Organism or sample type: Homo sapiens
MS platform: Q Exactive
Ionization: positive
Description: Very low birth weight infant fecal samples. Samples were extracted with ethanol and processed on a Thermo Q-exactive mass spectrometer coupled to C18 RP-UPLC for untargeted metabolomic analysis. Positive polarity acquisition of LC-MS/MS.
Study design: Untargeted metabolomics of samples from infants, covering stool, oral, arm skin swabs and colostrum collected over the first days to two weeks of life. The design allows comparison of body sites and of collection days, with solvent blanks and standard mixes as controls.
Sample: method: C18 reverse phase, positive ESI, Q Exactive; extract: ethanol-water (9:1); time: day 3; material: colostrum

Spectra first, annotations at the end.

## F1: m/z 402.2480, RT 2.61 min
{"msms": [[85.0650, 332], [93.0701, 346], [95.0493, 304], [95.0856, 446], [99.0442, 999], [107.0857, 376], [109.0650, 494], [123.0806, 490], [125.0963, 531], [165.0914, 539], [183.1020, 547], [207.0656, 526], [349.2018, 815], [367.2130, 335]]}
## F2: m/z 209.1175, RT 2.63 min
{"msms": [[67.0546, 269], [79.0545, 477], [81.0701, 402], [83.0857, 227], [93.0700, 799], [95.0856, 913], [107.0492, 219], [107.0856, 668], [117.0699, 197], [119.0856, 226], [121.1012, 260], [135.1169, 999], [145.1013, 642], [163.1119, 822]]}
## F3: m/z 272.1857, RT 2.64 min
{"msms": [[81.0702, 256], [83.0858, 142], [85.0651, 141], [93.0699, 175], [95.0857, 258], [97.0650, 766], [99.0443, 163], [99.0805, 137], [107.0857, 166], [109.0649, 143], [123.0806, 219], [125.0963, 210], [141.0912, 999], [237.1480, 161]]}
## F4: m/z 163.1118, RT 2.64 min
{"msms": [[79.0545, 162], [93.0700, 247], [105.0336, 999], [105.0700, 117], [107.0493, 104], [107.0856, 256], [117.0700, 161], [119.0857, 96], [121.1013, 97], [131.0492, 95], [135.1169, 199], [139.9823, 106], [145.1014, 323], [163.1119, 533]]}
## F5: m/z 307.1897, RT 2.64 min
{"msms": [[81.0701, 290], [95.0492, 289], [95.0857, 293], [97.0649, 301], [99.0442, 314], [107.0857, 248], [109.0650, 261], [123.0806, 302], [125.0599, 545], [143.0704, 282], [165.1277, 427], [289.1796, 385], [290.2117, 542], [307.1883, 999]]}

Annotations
F1 (402.2480): Likely formula C20H32O7 ([M+NH4]+, ion C20H36NO7+).
Peak assignments: m/z 85.0650 C5H9O+; m/z 93.0701 C7H9+; m/z 95.0493 C6H7O+; m/z 95.0856 C7H11+; m/z 99.0442 C5H7O2+; m/z 107.0857 C8H11+; m/z 109.0650 C7H9O+; m/z 165.0914 C10H13O2+; m/z 183.1020 C10H15O3+; m/z 207.0656 C11H11O4+ (loss of C9H25NO3); m/z 349.2018 C20H29O5+ (loss of 2 H2O + NH3); m/z 367.2130 C20H31O6+ (loss of H2O + NH3)
F2 (209.1175): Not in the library, but it fragments like Dihydroactinidiolide (CC1(C)CCCC2(C)OC(=O)C=C12) offset by +27.9949 = +CO. That gives C12H16O3 ([M+H]+). The link is tentative.
Peak assignments: m/z 67.0546 C5H7+ (loss of C7H10O3); m/z 79.0545 C6H7+ (loss of C6H10O3); m/z 81.0701 C6H9+ (loss of C6H8O3); m/z 93.0700 C7H9+ (loss of C5H8O3); m/z 95.0856 C7H11+ (loss of C5H6O3); m/z 107.0492 C7H7O+ (loss of C5H10O2); m/z 107.0856 C8H11+ (loss of C4H6O3); m/z 117.0699 C9H9+ (loss of C3H8O3); m/z 119.0856 C9H11+ (loss of C3H6O3); m/z 135.1169 C10H15+ (loss of C2H2O3); m/z 145.1013 C11H13+ (loss of CH2O2 + H2O); m/z 163.1119 C11H15O+ (loss of CH2O2)
F3 (272.1857): Likely formula C14H22O4 ([M+NH4]+, ion C14H26NO4+). Estimated probability 0.92.
Peak assignments: m/z 81.0702 C6H9+ (loss of C8H17NO4); m/z 83.0858 C6H11+ (loss of C8H15NO4); m/z 85.0651 C5H9O+ (loss of C9H17NO3); m/z 93.0699 C7H9+ (loss of C7H17NO4); m/z 95.0857 C7H11+ (loss of C7H15NO4); m/z 97.0650 C6H9O+ (loss of C8H17NO3); m/z 99.0443 C5H7O2+ (loss of C9H19NO2); m/z 99.0805 C6H11O+ (loss of C8H15NO3); m/z 107.0857 C8H11+ (loss of C6H15NO4); m/z 109.0649 C7H9O+ (loss of C7H17NO3); m/z 141.0912 C8H13O2+ (loss of C6H13NO2); m/z 237.1480 C14H21O3+ (loss of H2O + NH3)
F4 (163.1118): The ion is C11H15O+. Estimated probability 1.00.
Peak assignments: m/z 79.0545 C6H7+ (loss of C5H8O); m/z 93.0700 C7H9+ (loss of C4H6O); m/z 105.0336 C7H5O+ (loss of C4H10); m/z 105.0700 C8H9+ (loss of C3H6O); m/z 107.0493 C7H7O+ (loss of C4H8); m/z 107.0856 C8H11+ (loss of C3H4O); m/z 117.0700 C9H9+ (loss of C2H6O); m/z 119.0857 C9H11+ (loss of C2H4O); m/z 135.1169 C10H15+ (loss of CO); m/z 145.1014 C11H13+ (loss of H2O); m/z 163.1119 C11H15O+ precursor
F5 (307.1897): The ion is C18H27O4+.
Peak assignments: m/z 81.0701 C6H9+; m/z 95.0492 C6H7O+; m/z 95.0857 C7H11+; m/z 97.0649 C6H9O+; m/z 99.0442 C5H7O2+; m/z 107.0857 C8H11+; m/z 109.0650 C7H9O+ (loss of C11H18O3); m/z 125.0599 C7H9O2+ (loss of C11H18O2); m/z 143.0704 C7H11O3+ (loss of C11H16O); m/z 165.1277 C11H17O+ (loss of C7H10O3); m/z 289.1796 C18H25O3+ (loss of H2O); m/z 307.1883 C18H27O4+ precursor
